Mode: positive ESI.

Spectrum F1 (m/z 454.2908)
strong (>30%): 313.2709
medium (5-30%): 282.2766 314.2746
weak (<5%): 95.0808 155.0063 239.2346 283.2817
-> lysophosphatidylethanolamine; LPE 16:0; C21H44NO7P; [M+H]+. It comes off at 349 s.
Peak formulas, by exact mass: 313.2709: C19H37O3+; 282.2766: C18H36NO+

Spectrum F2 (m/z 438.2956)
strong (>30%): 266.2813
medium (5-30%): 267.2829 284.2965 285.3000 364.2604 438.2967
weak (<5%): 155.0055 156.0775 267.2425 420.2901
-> C21H45NO6P+; most likely C21H44NO6P as [M+H]+. No structure assigned. Class: Glycerophospholipids. It comes off at 362 s.
Peak formulas, by exact mass: 438.2967: precursor; 364.2604: C18H39NO4P+ (C3H6O2 lost); 266.2813: C18H36N+; 156.0775: C4H15NO3P+

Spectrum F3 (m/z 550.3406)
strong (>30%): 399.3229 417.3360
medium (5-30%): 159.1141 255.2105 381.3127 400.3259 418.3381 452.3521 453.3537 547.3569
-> Composition C27H52NO8S+; not identified further. Class: Steroids and steroid derivatives. It comes off at 283 s.
Peak formulas, by exact mass: 452.3521: C23H50NO7+ (C4H2OS lost); 417.3360: C24H49O3S+; 399.3229: C24H47O2S+; 381.3127: C24H45OS+

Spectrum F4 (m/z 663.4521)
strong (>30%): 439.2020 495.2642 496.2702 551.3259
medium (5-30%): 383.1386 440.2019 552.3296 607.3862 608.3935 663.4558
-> Putatively Tris(2,4-di-tert-butylphenyl)phosphate (C42H63O4P, [M+H]+): CC(C)(C)c1ccc(OP(=O)(Oc2ccc(C(C)(C)C)cc2C(C)(C)C)Oc2ccc(C(C)(C)C)cc2C(C)(C)C)c(C(C)(C)C)c1. Class: Organic acids and derivatives > Organic phosphoric acids and derivatives. It comes off at 586 s.
Peak formulas, by exact mass: 663.4558: precursor; 551.3259: C34H48O4P+; 495.2642: C30H40O4P+; 439.2020: C26H32O4P+; 383.1386: C22H24O4P+

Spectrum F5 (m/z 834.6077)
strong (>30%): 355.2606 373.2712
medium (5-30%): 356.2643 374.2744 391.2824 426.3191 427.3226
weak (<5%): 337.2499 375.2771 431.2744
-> Composition C48H84NO10+; not identified further. Class: Steroids and steroid derivatives. It comes off at 296 s.
Peak formulas, by exact mass: 431.2744: C26H39O5+; 426.3191: C24H44NO5+; 391.2824: C24H39O4+; 373.2712: C24H37O3+; 355.2606: C24H35O2+

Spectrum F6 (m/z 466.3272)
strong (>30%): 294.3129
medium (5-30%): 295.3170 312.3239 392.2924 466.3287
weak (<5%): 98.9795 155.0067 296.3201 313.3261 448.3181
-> C23H49NO6P+; most likely C23H48NO6P as [M+H]+. No structure assigned. Class: Glycerophospholipids. It comes off at 391 s.
Chance of each structure for C23H48NO6P [M+H]+: CCCCCCCCC=CCCCCCCCCNCCOP(=O)(O)OCC(O)CO (in silico): 0.09; not listed: 0.91
Peak formulas, by exact mass: 466.3287: precursor; 392.2924: C20H43NO4P+ (C3H6O2 lost); 312.3239: C20H42NO+; 294.3129: C20H40N+

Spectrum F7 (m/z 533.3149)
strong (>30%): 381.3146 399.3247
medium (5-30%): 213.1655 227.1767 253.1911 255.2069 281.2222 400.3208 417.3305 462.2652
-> Level 3: C27H48O8S | [M+H]+ | CC(CCCC(C)(O)COS(=O)(=O)O)C1CCC2C3C(O)CC4CC(O)CCC4(C)C3CC(O)C12C or isomer. (Lipids and lipid-like molecules / Steroids and steroid derivatives). It comes off at 279 s.
Peak formulas, by exact mass: 399.3247: C24H47O2S+; 381.3146: C24H45OS+; 281.2222: C21H29+; 255.2069: C19H27+; 253.1911: C19H25+; 227.1767: C17H23+; 213.1655: C13H25S+

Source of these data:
Source given for the study: animalia
Instrument: maXis
Preparation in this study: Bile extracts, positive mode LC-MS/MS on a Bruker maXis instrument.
Material: bile
Method: positive mode LC-MS/MS, maXis
Dataset: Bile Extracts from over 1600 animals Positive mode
